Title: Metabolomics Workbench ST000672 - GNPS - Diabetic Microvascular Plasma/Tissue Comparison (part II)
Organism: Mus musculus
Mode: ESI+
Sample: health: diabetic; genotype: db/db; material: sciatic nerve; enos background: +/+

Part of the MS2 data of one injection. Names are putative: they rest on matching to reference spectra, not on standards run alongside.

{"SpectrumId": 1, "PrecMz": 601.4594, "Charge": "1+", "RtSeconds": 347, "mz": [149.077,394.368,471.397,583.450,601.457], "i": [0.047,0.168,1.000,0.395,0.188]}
Ion C33H65N2O5S+, likely [M+H]+ of C33H64N2O5S; structure open.
Ranked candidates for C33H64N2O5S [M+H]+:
  CCCCCCCCCCCCCCCCCCCCCC(=O)SCCNC(=O)CCNC(=O)C(O)C(C)(C)CO (in silico) 0.19
  none of these 0.81
Assigned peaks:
  394.368 C25H48NO2+
  583.450 C33H63N2O4S+ (H2O lost)
  601.457 precursor

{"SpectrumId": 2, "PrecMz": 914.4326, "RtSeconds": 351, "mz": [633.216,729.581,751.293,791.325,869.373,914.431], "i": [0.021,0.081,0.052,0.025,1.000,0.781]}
Unassigned.

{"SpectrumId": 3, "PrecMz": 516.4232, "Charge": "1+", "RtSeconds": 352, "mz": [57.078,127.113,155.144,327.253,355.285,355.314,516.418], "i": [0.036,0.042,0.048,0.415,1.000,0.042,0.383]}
Ion C29H58NO6+, likely [M+NH4]+ of C29H54O6; structure open.
Assigned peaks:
  127.113 C8H15O+
  155.144 C10H19O+
  327.253 C19H35O4+
  355.285 C21H39O4+

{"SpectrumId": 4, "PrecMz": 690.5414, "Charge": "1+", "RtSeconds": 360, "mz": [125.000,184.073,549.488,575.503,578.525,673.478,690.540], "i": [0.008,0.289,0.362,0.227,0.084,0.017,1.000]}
[M+H]+ of PC O-30:1, C38H76NO7P (rule-based lipid annotation).
Assigned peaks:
  184.073 C5H15NO4P+
  549.488 C35H65O4+
  575.503 C37H67O4+
  578.525 C33H73NO4P+
  690.540 precursor

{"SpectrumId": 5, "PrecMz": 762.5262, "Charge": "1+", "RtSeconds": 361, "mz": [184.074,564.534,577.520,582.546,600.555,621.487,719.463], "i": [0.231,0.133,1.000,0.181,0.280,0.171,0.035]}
Level 3: PS 34:1 | C40H76NO10P | [M+H]+. Sum composition; the individual chains are not resolved.
Assigned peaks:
  564.534 C36H70NO3+
  577.520 C37H69O4+
  582.546 C36H72NO4+
  600.555 C36H74NO5+
  621.487 C34H70O7P+

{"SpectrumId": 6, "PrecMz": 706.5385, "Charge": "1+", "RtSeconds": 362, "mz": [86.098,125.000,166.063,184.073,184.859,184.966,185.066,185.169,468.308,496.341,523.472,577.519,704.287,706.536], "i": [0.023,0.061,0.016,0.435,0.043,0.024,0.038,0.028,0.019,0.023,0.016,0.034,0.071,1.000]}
Fragments are those of a phosphatidylcholine. Mass fits PC 30:0, C38H76NO8P, as [M+H]+.
Assigned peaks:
  125.000 C2H6O4P+
  184.073 C5H15NO4P+
  468.308 C22H47NO7P+
  496.341 C24H51NO7P+
  577.519 C37H69O4+
  706.536 precursor

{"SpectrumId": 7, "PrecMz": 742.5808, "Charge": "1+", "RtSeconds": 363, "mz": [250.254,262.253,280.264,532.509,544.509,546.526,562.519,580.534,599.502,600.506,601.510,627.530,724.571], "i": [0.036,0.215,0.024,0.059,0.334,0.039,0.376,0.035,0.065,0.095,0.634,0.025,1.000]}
Ion C42H80NO9+, likely [M+H]+ of C42H79NO9; structure open.
Assigned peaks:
  262.253 C18H32N+
  532.509 C35H66NO2+
  544.509 C36H66NO2+
  562.519 C36H68NO3+
  599.502 C39H67O4+
  724.571 C42H78NO8+ (H2O lost)

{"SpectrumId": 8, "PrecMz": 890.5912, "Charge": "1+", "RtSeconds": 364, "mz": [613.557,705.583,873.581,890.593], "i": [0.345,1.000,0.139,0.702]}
Level 3: PS 44:7 | C50H84NO10P | [M+H]+.
Assigned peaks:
  613.557 C41H73O3+
  890.593 precursor

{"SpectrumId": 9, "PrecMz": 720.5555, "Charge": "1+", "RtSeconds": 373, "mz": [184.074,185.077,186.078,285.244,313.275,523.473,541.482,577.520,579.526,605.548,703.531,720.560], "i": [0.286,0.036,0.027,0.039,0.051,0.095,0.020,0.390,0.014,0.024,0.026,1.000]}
Lipid: PC 31:0 (C39H78NO8P, [M+H]+). Sum composition; the individual chains are not resolved.
Assigned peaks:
  184.074 C5H15NO4P+
  285.244 C17H33O3+
  313.275 C19H37O3+
  523.473 C33H63O4+
  541.482 C33H65O5+
  577.520 C37H69O4+
  703.531 C39H76O8P+ (NH3 lost)
  720.560 precursor

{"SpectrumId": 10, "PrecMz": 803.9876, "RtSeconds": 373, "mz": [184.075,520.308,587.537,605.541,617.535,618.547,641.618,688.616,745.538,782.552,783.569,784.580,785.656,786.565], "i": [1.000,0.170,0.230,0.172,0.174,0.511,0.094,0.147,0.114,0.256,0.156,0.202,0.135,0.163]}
Unassigned.

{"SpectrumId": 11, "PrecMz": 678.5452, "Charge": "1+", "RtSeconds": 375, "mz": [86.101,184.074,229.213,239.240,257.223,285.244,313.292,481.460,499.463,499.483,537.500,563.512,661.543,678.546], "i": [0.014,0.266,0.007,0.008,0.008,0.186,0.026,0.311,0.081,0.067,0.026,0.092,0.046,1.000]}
ether phosphatidylcholine; PC O-29:0; C37H76NO7P; [M+H]+. Only the total of carbons and double bonds is known.
Assigned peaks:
  184.074 C5H15NO4P+
  285.244 C17H33O3+
  481.460 C31H61O3+
  678.546 precursor

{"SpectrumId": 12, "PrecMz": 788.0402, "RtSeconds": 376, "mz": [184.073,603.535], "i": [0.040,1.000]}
No annotation.

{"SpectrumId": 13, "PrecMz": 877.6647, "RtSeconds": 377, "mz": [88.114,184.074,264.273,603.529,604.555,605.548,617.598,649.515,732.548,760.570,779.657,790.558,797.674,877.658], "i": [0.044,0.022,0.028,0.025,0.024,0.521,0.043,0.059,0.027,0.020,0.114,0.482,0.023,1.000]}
No annotation.

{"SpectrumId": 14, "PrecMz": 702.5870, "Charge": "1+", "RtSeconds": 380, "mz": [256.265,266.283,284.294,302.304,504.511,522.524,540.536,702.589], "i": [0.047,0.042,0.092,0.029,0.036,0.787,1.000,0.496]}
[M+H]+ of C40H79NO8. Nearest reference: HexCer 34:0;O2; the fit is partial.
Assigned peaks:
  256.265 C16H34NO+
  284.294 C18H38NO+
  522.524 C34H68NO2+
  540.536 C34H70NO3+
  702.589 precursor

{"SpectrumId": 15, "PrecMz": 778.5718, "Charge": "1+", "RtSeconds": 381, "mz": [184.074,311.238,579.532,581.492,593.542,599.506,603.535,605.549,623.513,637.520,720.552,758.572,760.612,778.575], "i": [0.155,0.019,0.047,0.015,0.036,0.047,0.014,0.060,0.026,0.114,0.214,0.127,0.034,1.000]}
The ion is best explained as C45H81NO7P+.
Assigned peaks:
  184.074 C5H15NO4P+
  311.238 C22H31O+
  579.532 C37H71O4+
  599.506 C39H67O4+
  603.535 C39H71O4+
  605.549 C39H73O4+
  778.575 precursor

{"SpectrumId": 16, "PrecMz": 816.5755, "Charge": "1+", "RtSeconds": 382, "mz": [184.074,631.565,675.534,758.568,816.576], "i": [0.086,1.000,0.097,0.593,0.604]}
phosphatidylserine; PS 38:2; C44H82NO10P; [M+H]+.
Assigned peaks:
  631.565 C41H75O4+
  675.534 C38H76O7P+
  758.568 C42H81NO8P+ (C2H2O2 lost)
  816.576 precursor

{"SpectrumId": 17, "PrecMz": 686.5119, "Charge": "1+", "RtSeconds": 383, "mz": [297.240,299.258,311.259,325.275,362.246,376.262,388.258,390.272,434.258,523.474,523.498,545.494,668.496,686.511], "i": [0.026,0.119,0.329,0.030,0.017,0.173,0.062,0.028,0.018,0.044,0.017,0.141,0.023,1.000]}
Ion C38H73NO7P+, likely [M+H]+ of C38H72NO7P; structure open.
Assigned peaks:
  299.258 C18H35O3+
  311.259 C19H35O3+
  325.275 C20H37O3+
  523.474 C33H63O4+
  545.494 C36H65O3+
  686.511 precursor

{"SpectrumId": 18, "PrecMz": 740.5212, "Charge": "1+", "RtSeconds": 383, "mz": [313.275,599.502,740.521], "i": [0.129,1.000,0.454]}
Composition C41H75NO8P+; not identified further.
Assigned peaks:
  313.275 C19H37O3+
  599.502 C39H67O4+
  740.521 precursor

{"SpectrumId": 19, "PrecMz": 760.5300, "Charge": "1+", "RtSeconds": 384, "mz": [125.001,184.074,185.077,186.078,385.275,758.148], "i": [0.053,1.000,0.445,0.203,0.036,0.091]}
[M+H]+ of PC O-36:8, C44H74NO7P (rule-based lipid annotation).
Assigned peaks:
  125.001 C2H6O4P+
  184.074 C5H15NO4P+

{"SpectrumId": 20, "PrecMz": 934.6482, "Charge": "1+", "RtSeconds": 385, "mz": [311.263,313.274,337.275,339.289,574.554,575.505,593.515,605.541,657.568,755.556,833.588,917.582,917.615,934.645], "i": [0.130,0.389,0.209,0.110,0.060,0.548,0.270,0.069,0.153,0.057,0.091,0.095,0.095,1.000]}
Formula only (level 4): ion C49H92NO15+; adduct uncertain.
Assigned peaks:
  311.263 C22H33N+•
  313.274 C19H37O3+
  337.275 C21H37O3+
  339.289 C21H39O3+
  574.554 C38H72NO2+
  575.505 C37H67O4+
  593.515 C37H69O5+
  605.541 C38H71NO4+•
  657.568 C39H77O7+
  755.556 C39H79O13+
  833.588 C44H83NO13+•
  917.615 C49H89O15+ (NH3 lost)
  934.645 precursor

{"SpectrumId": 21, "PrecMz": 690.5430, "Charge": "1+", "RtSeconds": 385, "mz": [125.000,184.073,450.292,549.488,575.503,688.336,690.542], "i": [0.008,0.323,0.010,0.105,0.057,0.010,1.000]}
ether phosphatidylcholine; PC O-30:1; C38H76NO7P; [M+H]+.
Assigned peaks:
  184.073 C5H15NO4P+
  549.488 C35H65O4+
  575.503 C37H67O4+
  690.542 precursor

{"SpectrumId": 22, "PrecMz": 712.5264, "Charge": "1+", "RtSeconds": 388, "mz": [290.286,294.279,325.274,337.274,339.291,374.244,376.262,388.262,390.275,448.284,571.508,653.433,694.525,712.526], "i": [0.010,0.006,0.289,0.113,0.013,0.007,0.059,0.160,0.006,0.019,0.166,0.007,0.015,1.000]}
Ion C40H75NO7P+, likely [M+H]+ of C40H74NO7P; structure open.
Assigned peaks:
  325.274 C20H37O3+
  337.274 C21H37O3+
  339.291 C21H39O3+
  448.284 C22H43NO6P+
  571.508 C38H67O3+
  712.526 precursor

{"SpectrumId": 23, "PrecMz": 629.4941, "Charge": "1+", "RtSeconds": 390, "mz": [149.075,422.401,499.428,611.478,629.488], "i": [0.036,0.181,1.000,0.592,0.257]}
Ion C35H69N2O5S+, likely [M+H]+ of C35H68N2O5S; structure open.
Ranked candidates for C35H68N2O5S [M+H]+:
  CCCCCCCCCCCCCCCCCCCCCCCC(=O)SCCNC(=O)CCNC(=O)C(O)C(C)(C)CO (in silico) 0.11
  none of these 0.89
Assigned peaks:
  422.401 C27H52NO2+
  629.488 precursor

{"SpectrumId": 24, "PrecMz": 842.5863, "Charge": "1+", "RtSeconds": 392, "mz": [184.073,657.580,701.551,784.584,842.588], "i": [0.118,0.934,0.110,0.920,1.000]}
[M+H]+ of PS 40:3, C46H84NO10P.
Assigned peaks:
  184.073 C5H15NO4P+
  657.580 C43H77O4+
  701.551 C40H78O7P+
  784.584 C44H83NO8P+ (C2H2O2 lost)
  842.588 precursor

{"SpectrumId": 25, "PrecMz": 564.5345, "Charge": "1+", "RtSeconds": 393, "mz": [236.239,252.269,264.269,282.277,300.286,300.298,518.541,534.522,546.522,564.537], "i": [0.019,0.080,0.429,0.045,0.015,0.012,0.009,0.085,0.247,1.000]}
Head-group and chain ions give ceramide: Cer 18:1;O2/18:1, C36H69NO3, [M+H]+. Double-bond positions are not determined.
Assigned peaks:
  236.239 C16H30N+
  252.269 C17H34N+
  264.269 C18H34N+
  534.522 C35H68NO2+ (CH2O lost)
  546.522 C36H68NO2+ (H2O lost)
  564.537 precursor

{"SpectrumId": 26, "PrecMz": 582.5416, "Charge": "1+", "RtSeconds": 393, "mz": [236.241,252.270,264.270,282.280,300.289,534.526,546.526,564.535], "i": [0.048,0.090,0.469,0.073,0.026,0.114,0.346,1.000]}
[M+H]+ of Cer 36:1;O3, C36H71NO4.
Assigned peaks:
  252.270 C17H34N+
  264.270 C18H34N+
  282.280 C18H36NO+
  534.526 C35H68NO2+ (CH4O2 lost)
  546.526 C36H68NO2+ (2 H2O lost)
  564.535 C36H70NO3+ (H2O lost)

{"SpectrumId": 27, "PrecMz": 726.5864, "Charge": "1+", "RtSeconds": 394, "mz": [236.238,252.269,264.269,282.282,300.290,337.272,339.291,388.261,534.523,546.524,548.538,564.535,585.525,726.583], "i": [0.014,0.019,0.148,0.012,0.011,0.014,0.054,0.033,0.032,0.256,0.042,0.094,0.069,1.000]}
[M+H]+ of HexCer 18:1;O2/18:1, C42H79NO8 (rule-based lipid annotation). Double-bond positions are not determined.
Assigned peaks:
  236.238 C16H30N+
  252.269 C17H34N+
  264.269 C18H34N+
  300.290 C18H38NO2+
  337.272 C21H37O3+
  339.291 C21H39O3+
  388.261 C24H36O4+•
  534.523 C35H68NO2+
  546.524 C36H68NO2+
  548.538 C36H70NO2+
  564.535 C36H70NO3+
  585.525 C39H69O3+
  726.583 precursor

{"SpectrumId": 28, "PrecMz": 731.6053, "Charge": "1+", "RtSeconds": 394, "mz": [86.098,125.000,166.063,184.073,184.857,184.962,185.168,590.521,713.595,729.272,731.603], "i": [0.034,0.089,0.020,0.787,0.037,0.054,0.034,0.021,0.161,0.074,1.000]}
Level 3: SM 36:1;O2 | C41H83N2O6P | [M+H]+.
Assigned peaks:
  125.000 C2H6O4P+
  184.073 C5H15NO4P+
  713.595 C41H82N2O5P+ (H2O lost)
  731.603 precursor

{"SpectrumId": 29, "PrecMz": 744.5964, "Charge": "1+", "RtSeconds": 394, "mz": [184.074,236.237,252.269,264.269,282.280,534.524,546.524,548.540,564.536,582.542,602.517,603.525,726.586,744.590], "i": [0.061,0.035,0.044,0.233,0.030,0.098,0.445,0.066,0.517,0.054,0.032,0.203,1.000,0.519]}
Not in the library, but it fragments like HexCer 35:1;O2 offset by +30.0106 = +CH2O. So [M+H]+ of C42H81NO9. Treat the relationship as a lead only.
Assigned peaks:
  252.269 C17H34N+
  264.269 C18H34N+
  282.280 C18H36NO+
  534.524 C35H68NO2+
  546.524 C36H68NO2+
  548.540 C36H70NO2+
  564.536 C36H70NO3+
  726.586 C42H80NO8+ (H2O lost)

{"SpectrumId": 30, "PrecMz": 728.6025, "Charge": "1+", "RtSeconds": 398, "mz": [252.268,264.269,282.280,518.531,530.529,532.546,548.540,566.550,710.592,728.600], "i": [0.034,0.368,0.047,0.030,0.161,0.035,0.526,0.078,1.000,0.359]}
Head-group and chain ions give hexosylceramide: HexCer 18:1;O2/18:0, C42H81NO8, [M+H]+.
Assigned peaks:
  264.269 C18H34N+
  282.280 C18H36NO+
  530.529 C36H68NO+
  548.540 C36H70NO2+
  566.550 C36H72NO3+
  710.592 C42H80NO7+ (H2O lost)
  728.600 precursor
